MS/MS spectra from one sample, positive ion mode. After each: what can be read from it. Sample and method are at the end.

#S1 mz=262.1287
strong (>30%): 85.0291 [C4H5O2+] 262.1285 [C11H20NO6+ (precursor)]
medium (5-30%): 60.0816 [C3H10N+] 101.0238 [C4H5O3+] 103.0395 [C4H7O3+] 203.0549 [C8H11O6+ loss of C3H9N]
weak (<5%): 57.0344 [C3H5O+] 144.1019 [C7H14NO2+]
Identity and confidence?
Lipid CAR 4:1;O2 (C11H19NO6, [M+H]+), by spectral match. The places of the oxygens and of any double bond are not determined. Belongs to acylcarnitine. Eluted at 1.4 min.

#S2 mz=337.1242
strong (>30%): 132.0657 [C5H10NO3+] 160.0605 [C6H10NO4+] 204.0867 [C8H14NO5+] 337.1239 [C12H21N2O9+ (precursor)]
medium (5-30%): 56.0504 [C3H6N+] 73.0291 [C3H5O2+] 74.0607 [C3H8NO+] 86.0606 [C4H8NO+] 88.0400 [C3H6NO2+] 102.0555 [C4H8NO2+] 114.0553 [C5H8NO2+] 176.0918 [C7H14NO4+]
weak (<5%): 60.0451 [C2H6NO+] 319.1132
Identity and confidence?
Likely formula C12H20N2O9 ([M+H]+, ion C12H21N2O9+). Likely class: Carboxylic acids and derivatives. Eluted at 1.4 min.
Ranked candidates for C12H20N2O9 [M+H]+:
O=C(O)CN(CCOCCN(CC(=O)O)CC(=O)O)CC(=O)O 0.30
O=C(O)CN(CCN(CC(=O)O)CC(=O)OCCO)CC(=O)O 0.18
something else 0.52

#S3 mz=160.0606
strong (>30%): 86.0607 [C4H8NO+ loss of C2H2O3] 114.0553 [C5H8NO2+ loss of CH2O2] 132.0657 [C5H10NO3+ loss of CO]
medium (5-30%): 56.0504 [C3H6N+] 60.0452 [C2H6NO+] 72.9379 74.0608 [C3H8NO+ loss of C3H2O3] 88.0399 [C3H6NO2+ loss of C3H4O2] 102.0555 [C4H8NO2+ loss of C2H2O2] 113.9640 114.0918 118.0654 131.9744 160.0606 [C6H10NO4+ (precursor)]
Which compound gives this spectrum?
The ion is C6H10NO4+. Likely class: Carboxylic acids and derivatives. Possibly formed in the source. Eluted at 1.4 min.

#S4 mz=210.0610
strong (>30%): 129.0184 [C5H5O4+ loss of CH7NO3] 147.0288 [C5H7O5+ loss of CH5NO2] 157.0132 [C6H5O5+ loss of 2 H2O + NH3]
medium (5-30%): 111.0081 [C5H3O3+ loss of CH9NO4] 139.0026 175.0240 [C6H7O6+ loss of H2O + NH3]
weak (<5%): 68.9979 [C3HO2+] 84.0449 164.1068 169.0364 192.1019 193.0351 [C6H9O7+ loss of NH3] 210.0583
Identity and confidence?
[M+NH4]+, C6H8O7, O=C(O)CC(O)(CC(=O)O)C(=O)O, Citric acid [level 2] Isomers are not excluded. Eluted at 1.4 min.

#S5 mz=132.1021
strong (>30%): 72.0451 [C3H6NO+ loss of C3H8O] 86.0970 [C5H12N+ loss of CH2O2] 90.0555 [C3H8NO2+ loss of C3H6] 114.0553
medium (5-30%): 55.0187 [C3H3O+ loss of C3H11NO] 61.0114 69.0706 [C5H9+ loss of CH5NO2] 84.0450 [C4H6NO+ loss of C2H8O] 86.0489 86.0606 [C4H8NO+ loss of C2H6O] 87.0270
weak (<5%): 60.0452 74.0607 [C3H8NO+ loss of C3H6O] 90.9038
What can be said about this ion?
Likely formula C6H13NO2 ([M+H]+, ion C6H14NO2+). Likely class: Carboxylic acids and derivatives. Eluted at 1.5 min.

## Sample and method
Sample origin: Homo sapiens
Study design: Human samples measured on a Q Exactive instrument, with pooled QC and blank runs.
Sample: method: Q Exactive
Study: data grenoble-08-06-2020-blabla
